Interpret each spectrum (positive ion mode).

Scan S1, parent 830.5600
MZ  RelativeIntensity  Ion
146.9817  100.0  C2H5NaO4P+
86.0964  60.6  C5H12N+
184.0732  31.0
647.4998  14.8
95.0854  7.8  C7H11+
648.5026  7.6
81.0699  7.5  C6H9+
649.5138  7.0
67.0545  5.8  C5H7+
91.0540  5.1  C7H7+
69.0701  4.9  C5H9+
71.0731  4.5
79.0543  4.3  C6H7+
93.0697  4.1  C7H9+
Likely formula C46H82NO8P ([M+Na]+, ion C46H82NNaO8P+). (p = 0.91). Observed at 406 s.

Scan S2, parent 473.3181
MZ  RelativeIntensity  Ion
361.1917  100.0  C21H30O3P+
305.1282  47.2  C17H22O3P+
417.2570  43.8  C25H38O3P+ loss of C4H8
249.0671  32.8  C13H14O3P+
362.1962  32.7
418.2654  16.1  C25H39O3P+•
57.0706  8.0  C4H9+
306.1378  7.2
356.0918  4.6
176.7932  4.5
305.9659  4.4
239.9396  4.2
121.9646  4.1
Likely formula C29H45O3P ([M+H]+, ion C29H46O3P+). (p = 0.93). Observed at 354 s.
Structure candidates for C29H45O3P [M+H]+, most likely first: CC(C)(C)c1ccc(OP(C)(=O)Oc2ccc(C(C)(C)C)cc2C(C)(C)C)c(C(C)(C)C)c1, p=25% | bis(2,4-ditert-butylphenyl) methyl phosphite, COP(Oc1ccc(C(C)(C)C)cc1C(C)(C)C)Oc1ccc(C(C)(C)C)cc1C(C)(C)C, p=14% | Cc1cc(C(C)(C)C)c(OP(O)Oc2ccc(C(C)(C)C)cc2C(C)(C)C)c(C(C)(C)C)c1, p=11% | none of these, p=50%

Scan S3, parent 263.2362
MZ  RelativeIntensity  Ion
263.2362  100.0  C18H31O+ (precursor)
95.0853  59.9  C7H11+
245.2257  58.0  C18H29+ loss of H2O
109.1011  46.3  C8H13+
81.0699  44.8  C6H9+
67.0544  28.7  C5H7+
123.1169  25.3  C9H15+
133.1010  23.4  C10H13+
121.1011  22.8  C9H13+
147.1168  19.8  C11H15+
161.1321  18.7  C12H17+
107.0853  17.5  C8H11+
135.1169  17.2  C10H15+
119.0869  17.2
93.0699  15.1  C7H9+
57.0706  14.9  C4H9+
69.0706  13.4  C5H9+
149.1342  12.4
175.1505  11.7
246.2330  11.4  C18H30+•
189.1665  10.9
83.0862  10.5  C6H11+
Ion formula C18H31O+; adduct and structure open. Class: Fatty Acyls. (p = 1.00). Observed at 357 s.

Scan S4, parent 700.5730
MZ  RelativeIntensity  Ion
264.2678  100.0  C18H34N+
184.0732  64.9
265.2711  20.0
252.2681  9.1  C17H34N+
86.0963  8.2
282.2830  7.7
520.5195  5.5
264.2414  4.6
125.0012  4.2
Head-group and chain ions give hexosylceramide: HexCer 18:1;O2/16:0, C40H77NO8, [M+H]+. Observed at 379 s.

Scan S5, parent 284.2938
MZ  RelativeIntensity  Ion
284.2939  100.0  C18H38NO+ (precursor)
84.0807  16.2  C5H10N+
70.0654  12.8  C4H8N+
83.0855  11.5  C6H11+
69.0701  11.1  C5H9+
57.0703  10.0  C4H9+
55.0546  8.5  C4H7+
97.1011  7.2  C7H13+
71.0857  5.9  C5H11+
266.2829  4.6  C18H36N+ loss of H2O
85.1011  3.0  C6H13+
95.0863  2.7  C7H11+
81.0700  2.4  C6H9+
98.0971  1.8  C6H12N+
67.0551  1.8  C5H7+
111.1180  1.6
56.0503  1.5  C3H6N+
109.1019  1.2  C8H13+
267.2888  1.0
Likely formula C18H37NO ([M+H]+, ion C18H38NO+). (p = 0.90). Observed at 356 s.
Structure candidates for C18H37NO [M+H]+, most likely first: N-octadecylidenehydroxylamine, CCCCCCCCCCCCCCCCCC=NO, p=18% | none of these, p=82%

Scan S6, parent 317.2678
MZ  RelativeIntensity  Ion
69.0701  100.0  C5H9+
95.0854  89.7  C7H11+
83.0856  88.6  C6H11+
97.1011  86.4  C7H13+
81.0699  83.8  C6H9+
113.0596  80.7
57.0703  62.3  C4H9+
71.0857  54.6  C5H11+
109.1011  51.8  C8H13+
111.1168  40.0
67.0550  39.8  C5H7+
245.2255  38.3
123.1167  29.9
55.0546  28.7  C4H7+
133.1011  27.1
119.0856  26.2
107.0853  24.4
147.1166  23.6
263.2366  22.4  C18H31O+ loss of 3 H2O
141.1273  21.8
161.1327  20.6
155.1449  18.0
Level 3: C18H36O4 | [M+H]+ | 9,10-Dihydroxystearic acid or isomer | CCCCCCCCC(O)C(O)CCCCCCCC(=O)O In shorthand, FA 18:0;O2. The spectrum does not place double bonds or branches. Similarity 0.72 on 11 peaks. Observed at 356 s.

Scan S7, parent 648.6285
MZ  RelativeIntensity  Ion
264.2679  100.0  C18H34N+
265.2714  22.5
282.2786  10.0  C18H36NO+
252.2677  9.1  C17H34N+
82.0659  5.4  C5H8N+
264.2411  4.4
Head-group and chain ions give ceramide: Cer 18:1;O2/24:1, C42H81NO3, [M+H]+. Observed at 387 s.

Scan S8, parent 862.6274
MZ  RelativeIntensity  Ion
264.2679  100.0  C18H34N+
265.2713  20.0
520.5093  10.9  C34H66NO2+
252.2681  10.8  C17H34N+
282.2781  10.7  C18H36NO+
184.0733  5.7
521.5122  4.9
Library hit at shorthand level: Hex2Cer 18:1;O2/16:0 | C46H87NO13 | [M+H]+. Observed at 370 s.

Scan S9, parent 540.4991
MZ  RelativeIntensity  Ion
85.0284  100.0  C4H5O2+
60.0812  12.1  C3H10N+
311.2983  7.5
256.2672  7.3
86.0324  5.3
[M+H]+ of CAR 26:0, C33H65NO4 (rule-based lipid annotation). Observed at 362 s.

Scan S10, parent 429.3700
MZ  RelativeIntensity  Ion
165.0909  100.0  C10H13O2+
164.0830  19.3  C10H12O2+•
429.3722  14.8  C29H49O2+ (precursor)
163.1115  13.7  C11H15O+
205.1220  11.2  C13H17O2+
166.0943  9.1
57.0702  8.3  C4H9+
71.0857  8.1  C5H11+
191.1066  7.9  C12H15O2+
177.0909  7.3  C11H13O2+
149.0961  6.9  C10H13O+
85.1011  4.1  C6H13+
Ion formula C29H49O2+; adduct and structure open. (p = 0.98). Observed at 398 s.
Structure candidates for C29H48O2 [M+H]+, most likely first: Cc1c(C)c2c(c(C)c1O)CCC(C)(C=CCC(C)CCCC(C)CCCC(C)C)O2, p=26% | none of these, p=74%

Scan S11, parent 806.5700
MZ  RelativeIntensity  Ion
184.0734  100.0  C5H15NO4P+
86.0964  15.2  C5H12N+
146.9818  10.4
124.9998  4.6  C2H6O4P+
185.0769  4.6
[M+H]+ of PC 38:6, C46H80NO8P. (p = 0.97). Observed at 366 s.

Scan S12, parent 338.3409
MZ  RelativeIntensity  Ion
338.3409  100.0  C22H44NO+ (precursor)
97.1011  58.5  C7H13+
83.0855  55.4  C6H11+
69.0701  49.3  C5H9+
57.0703  42.3  C4H9+
95.0854  36.7  C7H11+
81.0699  31.2  C6H9+
111.1170  30.2  C8H15+
321.3146  29.7  C22H41O+ loss of NH3
71.0858  29.1  C5H11+
303.3034  26.9  C22H39+ loss of H2O + NH3
135.1185  25.8
109.1012  25.4  C8H13+
114.0913  22.1  C6H12NO+
121.1013  20.2  C9H13+
149.1344  18.7
111.0803  18.2  C7H11O+
55.0547  16.2  C4H7+
85.1010  15.6  C6H13+
100.0756  15.2  C5H10NO+
123.1181  14.5
93.0697  13.5  C7H9+
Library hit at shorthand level: FA 22:1 amide | C22H43NO | [M+H]+. Observed at 359 s.

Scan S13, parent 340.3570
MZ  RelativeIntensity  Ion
340.3571  100.0  C22H46NO+ (precursor)
88.0757  16.8  C4H10NO+
298.3134  2.1
57.0707  2.1  C4H9+
71.0861  1.8  C5H11+
71.0497  1.8  C4H7O+
184.0753  1.7
284.2976  1.7
87.0444  1.4
119.0861  1.3
141.0662  1.2
91.9235  1.1
293.9979  1.1
140.9993  1.1
96.8724  1.0
115.8615  1.0
53.0588  0.9
60.0811  0.9  C3H10N+
Likely formula C22H45NO ([M+H]+, ion C22H46NO+). (p = 0.94). Observed at 364 s.
Structure candidates for C22H45NO [M+H]+, most likely first: N-octadecylbutanamide, CCCCCCCCCCCCCCCCCCNC(=O)CCC, p=47% | 2-methyl-N-octadecylpropanamide, CCCCCCCCCCCCCCCCCCNC(=O)C(C)C, p=4% | none of these, p=49%

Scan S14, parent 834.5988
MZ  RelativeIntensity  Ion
184.0734  100.0  C5H15NO4P+
146.9817  51.9
86.0964  36.4  C5H12N+
651.5309  7.0
185.0768  6.0
124.9999  5.1  C2H6O4P+
[M+H]+ of PC 40:6, C48H84NO8P. (p = 0.95). Observed at 408 s.

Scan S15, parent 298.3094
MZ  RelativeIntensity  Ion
298.3097  100.0  C19H40NO+ (precursor)
81.0707  11.4  C6H9+
69.0701  11.3  C5H9+
71.0864  10.6  C5H11+
83.0857  10.2  C6H11+
57.0703  10.1  C4H9+
95.0854  9.3  C7H11+
97.1020  9.1  C7H13+
60.0448  5.9  C2H6NO+
109.1023  5.4
67.0550  4.5  C5H7+
55.0551  4.4  C4H7+
85.1020  4.2  C6H13+
111.1181  4.0
133.1027  3.7
155.1451  3.7
141.1293  3.6
245.2300  3.6
123.1176  2.8  C9H15+
263.2389  1.9
93.0702  1.9  C7H9+
258.2818  1.7
Ion formula C19H40NO+; adduct and structure open. (p = 0.99). Observed at 361 s.

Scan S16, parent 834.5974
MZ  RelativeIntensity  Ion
184.0733  100.0  C5H15NO4P+
86.0964  26.3  C5H12N+
146.9817  25.4
185.0766  5.4
124.9998  4.9  C2H6O4P+
[M+H]+ of PC 40:6, C48H84NO8P. (p = 0.97). Observed at 388 s.

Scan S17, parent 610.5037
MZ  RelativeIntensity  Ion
95.0854  100.0  C7H11+
81.0699  98.6  C6H9+
279.2308  66.3  C18H31O2+
67.0545  57.2  C5H7+
121.1011  53.6  C9H13+
109.1011  46.4  C8H13+
147.1169  43.3  C11H15+
69.0701  42.0  C5H9+
277.2156  36.5  C18H29O2+
83.0855  32.8  C6H11+
123.1168  32.3  C9H15+
97.1011  31.9  C7H13+
93.0698  27.7  C7H9+
575.4684  27.3  C36H63O5+ loss of H2O + NH3
107.0854  26.8  C8H11+
577.4803  25.0
137.1344  24.5
135.1167  24.5  C10H15+
557.4538  22.9  C36H61O4+ loss of 2 H2O + NH3
119.0870  22.4
165.1272  21.5  C11H17O+
295.2310  20.2  C21H29N+•
Ion formula C36H68NO6+; adduct and structure open. (p = 0.92). Observed at 344 s.

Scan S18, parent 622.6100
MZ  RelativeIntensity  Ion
264.2679  100.0  C18H34N+
236.2370  38.5  C16H30N+
265.2711  20.2
282.2785  11.1  C18H36NO+
252.2682  9.7  C17H34N+
250.2527  7.8  C17H32N+
343.2275  5.9
254.2501  5.6
237.2439  5.2
604.6112  4.7
264.2409  4.5
Fragments are those of a ceramide. Mass fits Cer 40:1;O2, C40H79NO3, as [M+H]+. Sum composition; the individual chains are not resolved. Observed at 392 s.

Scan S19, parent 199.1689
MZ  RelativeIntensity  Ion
163.1480  100.0  C12H19+ loss of 2 H2O
83.0855  94.5  C6H11+
97.1011  66.2  C7H13+
107.0854  59.9  C8H11+ loss of C4H12O2
69.0701  56.5  C5H9+
81.0699  54.9  C6H9+
121.1012  43.6  C9H13+ loss of C3H10O2
55.0547  43.5  C4H7+
95.0854  38.6  C7H11+
57.0703  37.5  C4H9+
97.0648  33.4  C6H9O+
93.0698  29.1  C7H9+
181.1586  29.0  C12H21O+ loss of H2O
111.0804  25.4  C7H11O+ loss of C5H12O
71.0857  23.9  C5H11+
125.0961  22.9  C8H13O+ loss of C4H10O
74.0966  18.3
101.0597  16.6  C5H9O2+ loss of C7H14
67.0545  16.5  C5H7+
164.1514  15.6
135.1170  13.5  C10H15+ loss of C2H8O2
109.1011  13.0  C8H13+ loss of C4H10O2
Ion formula C12H23O2+; adduct and structure open. (p = 1.00). Observed at 351 s.
Structure candidates, most likely first: 5-Dodecanolide, CCCCCCCC1CCCC(=O)O1 as [M+H]+, p=9% | 3-hydroxylauric acid, CCCCCCCCCC(O)CC(=O)O as [M+H-H2O]+, p=6% | 12-Hydroxy lauric acid, O=C(O)CCCCCCCCCCCO as [M+H-H2O]+, p=4% | none of these, p=81%

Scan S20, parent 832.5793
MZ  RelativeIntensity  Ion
184.0733  100.0  C5H15NO4P+
86.0964  23.5  C5H12N+
146.9817  17.8
124.9998  5.9  C2H6O4P+
185.0768  4.6
Likely formula C48H82NO8P ([M+H]+, ion C48H83NO8P+). (p = 0.98). Observed at 355 s.

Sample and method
Source: Homo sapiens
Instrument: Q Exactive
Preparation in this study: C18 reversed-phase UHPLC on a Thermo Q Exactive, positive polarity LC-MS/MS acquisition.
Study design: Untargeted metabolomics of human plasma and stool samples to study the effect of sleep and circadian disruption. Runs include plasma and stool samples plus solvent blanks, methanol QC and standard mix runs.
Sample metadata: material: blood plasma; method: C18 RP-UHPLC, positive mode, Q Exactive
Data set: ONR HumanStudy
